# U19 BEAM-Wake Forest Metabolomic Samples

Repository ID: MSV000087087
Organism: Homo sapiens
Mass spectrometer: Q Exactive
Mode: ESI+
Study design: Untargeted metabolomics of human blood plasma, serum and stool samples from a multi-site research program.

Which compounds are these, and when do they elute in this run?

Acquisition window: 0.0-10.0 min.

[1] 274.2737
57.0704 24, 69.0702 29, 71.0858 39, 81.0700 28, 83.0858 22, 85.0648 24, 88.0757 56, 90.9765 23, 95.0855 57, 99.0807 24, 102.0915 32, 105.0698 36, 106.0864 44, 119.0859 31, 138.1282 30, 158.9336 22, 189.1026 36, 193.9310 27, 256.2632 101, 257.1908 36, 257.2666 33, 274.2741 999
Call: Tentative composition C16H36NO2+. RT = 4.6 min.
Annotated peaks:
- 274.2741 C16H36NO2+ precursor
- 256.2632 C16H34NO+ (H2O lost)
- 138.1282 C9H16N+
- 106.0864 C4H12NO2+
- 102.0915 C5H12NO+
- 99.0807 C6H11O+
- 95.0855 C7H11+
- 88.0757 C4H10NO+
- 85.0648 C5H9O+
- 83.0858 C6H11+
- 81.0700 C6H9+
- 71.0858 C5H11+
- 69.0702 C5H9+
- 57.0704 C4H9+
Chance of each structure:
- Palmitic acid, CCCCCCCCCCCCCCCC(=O)O as [M+NH4]+, p=30%
- Lauryldiethanolamine, CCCCCCCCCCCCN(CCO)CCO as [M+H]+, p=4%
- something else, p=66%

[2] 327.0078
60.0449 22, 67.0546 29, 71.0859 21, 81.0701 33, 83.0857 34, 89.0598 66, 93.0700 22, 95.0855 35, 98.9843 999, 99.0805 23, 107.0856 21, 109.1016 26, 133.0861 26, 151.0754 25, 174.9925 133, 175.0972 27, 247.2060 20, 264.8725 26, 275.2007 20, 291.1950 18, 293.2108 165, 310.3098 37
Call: The ion is C9H19Cl3O4P+. RT = 5.2 min.
Chance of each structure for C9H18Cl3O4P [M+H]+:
- Tris(1-chloro-2-propyl)phosphate, CC(CCl)OP(=O)(OC(C)CCl)OC(C)CCl, p=28%
- bis(1-chloropropan-2-yl) 2-chloropropyl phosphate, CC(Cl)COP(=O)(OC(C)CCl)OC(C)CCl, p=5%
- Tris(2-chloropropyl) phosphate, CC(Cl)COP(=O)(OCC(C)Cl)OCC(C)Cl, p=4%
- something else, p=63%

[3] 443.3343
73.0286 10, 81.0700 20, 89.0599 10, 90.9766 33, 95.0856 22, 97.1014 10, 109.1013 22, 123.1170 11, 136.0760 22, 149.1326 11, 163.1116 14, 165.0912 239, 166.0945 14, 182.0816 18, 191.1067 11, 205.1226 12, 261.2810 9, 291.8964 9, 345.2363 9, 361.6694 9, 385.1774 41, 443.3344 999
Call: Ion C23H48NaO6+, likely [M+Na]+ of C23H48O6; structure open. Class: Organooxygen compounds. Another ion of the same compound would help confirm this. RT = 6.0 min.
Annotated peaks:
- 443.3344 C23H48NaO6+ precursor
- 165.0912 C10H13O2+
- 163.1116 C11H15O+
- 149.1326 C11H17+
- 123.1170 C9H15+
- 109.1013 C8H13+
- 97.1014 C7H13+
- 95.0856 C7H11+
- 81.0700 C6H9+
- 73.0286 C3H5O2+

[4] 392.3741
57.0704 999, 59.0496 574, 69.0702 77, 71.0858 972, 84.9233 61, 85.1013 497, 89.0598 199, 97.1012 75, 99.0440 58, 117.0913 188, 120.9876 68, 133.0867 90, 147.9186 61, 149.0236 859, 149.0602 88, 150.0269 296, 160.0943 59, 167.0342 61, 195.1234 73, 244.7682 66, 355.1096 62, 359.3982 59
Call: Ion C22H50NO4+, likely [M+NH4]+ of C22H46O4; structure open. Class: Organooxygen compounds. RT = 7.3 min.
Annotated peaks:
- 117.0913 C6H13O2+
- 99.0440 C5H7O2+
- 97.1012 C7H13+
- 85.1013 C6H13+
- 71.0858 C5H11+
- 69.0702 C5H9+
- 59.0496 C3H7O+
- 57.0704 C4H9+
Chance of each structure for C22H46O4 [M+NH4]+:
- CCCCCCCCCCCCCOCC(C)OCC(C)OCC(C)O (in silico), p=10%
- something else, p=90%

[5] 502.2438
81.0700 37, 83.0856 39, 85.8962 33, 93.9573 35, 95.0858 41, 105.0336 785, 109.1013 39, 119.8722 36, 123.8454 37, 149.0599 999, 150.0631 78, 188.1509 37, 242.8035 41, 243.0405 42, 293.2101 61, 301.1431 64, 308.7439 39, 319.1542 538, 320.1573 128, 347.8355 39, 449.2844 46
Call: Ion C27H36NO8+, likely [M+NH4]+ of C27H32O8; structure open. RT = 5.2 min.
Annotated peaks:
- 319.1542 C18H23O5+
- 301.1431 C18H21O4+
- 149.0599 C9H9O2+
- 105.0336 C7H5O+
- 95.0858 C7H11+
Chance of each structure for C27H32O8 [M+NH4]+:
- O=C(CCCCCCCC(=O)OCCOC(=O)c1ccccc1)OCCOC(=O)c1ccccc1 (in silico), p=17%
- something else, p=83%

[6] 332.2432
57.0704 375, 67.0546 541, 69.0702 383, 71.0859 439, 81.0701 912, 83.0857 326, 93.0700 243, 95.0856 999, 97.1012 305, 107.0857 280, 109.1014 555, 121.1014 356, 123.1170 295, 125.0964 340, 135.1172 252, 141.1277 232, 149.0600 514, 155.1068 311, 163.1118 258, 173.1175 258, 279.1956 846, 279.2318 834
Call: Ion C17H34NO5+, likely [M+NH4]+ of C17H30O5; structure open. RT = 4.4 min.
Annotated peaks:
- 279.1956 C17H27O3+ (2 H2O + NH3 lost)
- 173.1175 C9H17O3+
- 163.1118 C11H15O+
- 155.1068 C9H15O2+
- 149.0600 C9H9O2+
- 141.1277 C9H17O+
- 135.1172 C10H15+
- 125.0964 C8H13O+
- 123.1170 C9H15+
- 121.1014 C9H13+
- 109.1014 C8H13+
- 107.0857 C8H11+
- 97.1012 C7H13+
- 95.0856 C7H11+
- 93.0700 C7H9+
- 83.0857 C6H11+
- 81.0701 C6H9+
- 71.0859 C5H11+
- 69.0702 C5H9+
- 67.0546 C5H7+
- 57.0704 C4H9+

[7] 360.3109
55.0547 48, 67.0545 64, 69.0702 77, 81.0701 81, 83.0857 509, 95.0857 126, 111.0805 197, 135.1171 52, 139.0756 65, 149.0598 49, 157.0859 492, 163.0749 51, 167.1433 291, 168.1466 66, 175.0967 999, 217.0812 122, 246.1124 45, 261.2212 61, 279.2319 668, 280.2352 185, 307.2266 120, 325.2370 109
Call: Ion C20H42NO4+, likely [M+NH4]+ of C20H38O4; structure open. Class: Fatty Acyls. RT = 5.2 min.
Annotated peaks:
- 279.2319 C18H31O2+ (C2H11NO2 lost)
- 261.2212 C18H29O+ (C2H13NO3 lost)
- 175.0967 C8H15O4+
- 167.1433 C11H19O+
- 157.0859 C8H13O3+
- 139.0756 C8H11O2+
- 135.1171 C10H15+
- 111.0805 C7H11O+
- 95.0857 C7H11+
- 83.0857 C6H11+
- 81.0701 C6H9+
- 69.0702 C5H9+
- 67.0545 C5H7+
- 55.0547 C4H7+

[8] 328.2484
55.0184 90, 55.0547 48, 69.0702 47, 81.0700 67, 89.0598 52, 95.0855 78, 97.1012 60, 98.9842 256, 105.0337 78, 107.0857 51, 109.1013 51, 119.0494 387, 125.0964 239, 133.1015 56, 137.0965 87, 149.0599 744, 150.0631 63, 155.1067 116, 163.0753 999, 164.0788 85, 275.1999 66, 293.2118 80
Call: Ion C18H34NO4+, likely [M+NH4]+ of C18H30O4; structure open. RT = 5.3 min.
Annotated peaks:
- 293.2118 C18H29O3+ (H2O + NH3 lost)
- 163.0753 C10H11O2+
- 155.1067 C9H15O2+
- 149.0599 C9H9O2+
- 137.0965 C9H13O+
- 133.1015 C10H13+
- 125.0964 C8H13O+
- 119.0494 C8H7O+
- 109.1013 C8H13+
- 107.0857 C8H11+
- 105.0337 C7H5O+
- 97.1012 C7H13+
- 95.0855 C7H11+
- 81.0700 C6H9+
- 69.0702 C5H9+
- 55.0547 C4H7+
- 55.0184 C3H3O+

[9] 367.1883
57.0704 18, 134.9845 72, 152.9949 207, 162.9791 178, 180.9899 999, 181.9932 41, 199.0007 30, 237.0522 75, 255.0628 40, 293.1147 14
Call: Ion C18H32KO5+, likely [M+K]+ of C18H32O5; structure open. Class: Fatty Acyls. Another ion of the same compound would help confirm this. RT = 4.8 min.
Annotated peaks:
- 255.0628 C10H16KO5+
- 237.0522 C10H14KO4+
- 180.9899 C6H6KO4+
- 162.9791 C6H4KO3+
- 152.9949 C5H6KO3+
- 134.9845 C5H4KO2+

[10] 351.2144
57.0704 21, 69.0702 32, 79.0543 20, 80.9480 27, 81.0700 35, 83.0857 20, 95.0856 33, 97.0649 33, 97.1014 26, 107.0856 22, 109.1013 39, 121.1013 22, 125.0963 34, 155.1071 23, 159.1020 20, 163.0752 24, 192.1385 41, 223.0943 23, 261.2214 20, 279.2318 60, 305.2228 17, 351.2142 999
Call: Ion C18H32NaO5+, likely [M+Na]+ of C18H32O5; structure open. RT = 4.5 min.
Annotated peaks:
- 351.2142 C18H32NaO5+ precursor
- 223.0943 C10H16NaO4+
- 163.0752 C10H11O2+
- 159.1020 C8H15O3+
- 155.1071 C9H15O2+
- 125.0963 C8H13O+
- 121.1013 C9H13+
- 109.1013 C8H13+
- 107.0856 C8H11+
- 97.1014 C7H13+
- 97.0649 C6H9O+
- 95.0856 C7H11+
- 83.0857 C6H11+
- 81.0700 C6H9+
- 79.0543 C6H7+
- 69.0702 C5H9+
- 57.0704 C4H9+

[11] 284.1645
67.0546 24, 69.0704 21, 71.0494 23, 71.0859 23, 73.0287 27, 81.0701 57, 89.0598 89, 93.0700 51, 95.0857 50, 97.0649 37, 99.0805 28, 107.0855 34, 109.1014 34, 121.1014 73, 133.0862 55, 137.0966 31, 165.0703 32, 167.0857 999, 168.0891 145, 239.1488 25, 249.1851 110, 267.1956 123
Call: The ion is C18H22NO2+. RT = 4.5 min.
Annotated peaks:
- 167.0857 C13H11+
- 121.1014 C9H13+
- 95.0857 C7H11+
- 93.0700 C7H9+
- 81.0701 C6H9+
Chance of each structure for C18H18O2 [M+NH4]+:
- benzhydryl 3-methylbut-2-enoate, CC(C)=CC(=O)OC(c1ccccc1)c1ccccc1, p=9%
- CC=C(C)C(=O)OC(c1ccccc1)c1ccccc1 (in silico), p=3%
- something else, p=88%

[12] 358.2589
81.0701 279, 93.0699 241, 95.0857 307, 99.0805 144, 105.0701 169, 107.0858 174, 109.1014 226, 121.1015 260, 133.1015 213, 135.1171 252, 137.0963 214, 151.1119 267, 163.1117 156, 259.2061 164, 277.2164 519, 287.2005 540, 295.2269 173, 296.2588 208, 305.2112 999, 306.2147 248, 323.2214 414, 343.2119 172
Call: The ion is C19H36NO5+. RT = 4.7 min.
Annotated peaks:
- 323.2214 C19H31O4+ (H2O + NH3 lost)
- 305.2112 C19H29O3+ (2 H2O + NH3 lost)
- 296.2588 C18H34NO2+ (CH2O3 lost)
- 295.2269 C18H31O3+ (CH5NO2 lost)
- 287.2005 C19H27O2+ (H9NO3 lost)
- 277.2164 C18H29O2+ (CH7NO3 lost)
- 259.2061 C18H27O+ (CH9NO4 lost)
- 163.1117 C11H15O+
- 151.1119 C10H15O+
- 137.0963 C9H13O+
- 135.1171 C10H15+
- 133.1015 C10H13+
- 121.1015 C9H13+
- 109.1014 C8H13+
- 107.0858 C8H11+
- 105.0701 C8H9+
- 99.0805 C6H11O+
- 95.0857 C7H11+
- 93.0699 C7H9+
- 81.0701 C6H9+

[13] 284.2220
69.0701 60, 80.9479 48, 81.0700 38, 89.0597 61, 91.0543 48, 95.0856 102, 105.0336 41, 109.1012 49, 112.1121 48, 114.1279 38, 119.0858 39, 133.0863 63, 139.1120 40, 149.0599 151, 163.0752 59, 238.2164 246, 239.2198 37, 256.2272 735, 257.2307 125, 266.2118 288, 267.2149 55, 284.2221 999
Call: The ion is C16H30NO3+. RT = 4.7 min.
Annotated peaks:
- 284.2221 C16H30NO3+ precursor
- 266.2118 C16H28NO2+ (H2O lost)
- 256.2272 C15H30NO2+ (CO lost)
- 238.2164 C15H28NO+ (CH2O2 lost)
- 149.0599 C9H9O2+
- 139.1120 C9H15O+
- 119.0858 C9H11+
- 114.1279 C7H16N+
- 112.1121 C7H14N+
- 109.1012 C8H13+
- 105.0336 C7H5O+
- 95.0856 C7H11+
- 91.0543 C7H7+
- 81.0700 C6H9+
- 69.0701 C5H9+
